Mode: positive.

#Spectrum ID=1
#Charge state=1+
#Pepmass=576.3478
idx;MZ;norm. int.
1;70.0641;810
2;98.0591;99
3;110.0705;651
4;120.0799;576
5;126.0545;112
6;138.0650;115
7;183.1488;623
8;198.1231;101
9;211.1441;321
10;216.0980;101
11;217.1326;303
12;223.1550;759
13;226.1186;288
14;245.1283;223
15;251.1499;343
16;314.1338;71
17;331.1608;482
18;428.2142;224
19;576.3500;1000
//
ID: Ion C28H46N7O6+, likely [M+H]+ of C28H45N7O6; structure open. Class: Polypeptides. Estimated probability 0.99. Elutes at 4.0 min.
Fragment ions: 70.0641 = C4H8N+; 98.0591 = C5H8NO+; 110.0705 = C5H8N3+; 120.0799 = C8H10N+; 126.0545 = C6H8NO2+; 138.0650 = C6H8N3O+; 183.1488 = C10H19N2O+; 198.1231 = C9H16N3O2+; 211.1441 = C11H19N2O2+; 217.1326 = C13H17N2O+; 226.1186 = C10H16N3O3+; 245.1283 = C14H17N2O2+; 331.1608 = C13H23N4O6+; 428.2142 = C23H30N3O5+; 576.3500 = C28H46N7O6+ precursor

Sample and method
Source: Burkholderia dolosa
Acquired on: impact II
Run details: strain: AU0645; treatment: untreated control; medium: LB; time: 24 h; extract: solid-phase extraction
Dataset: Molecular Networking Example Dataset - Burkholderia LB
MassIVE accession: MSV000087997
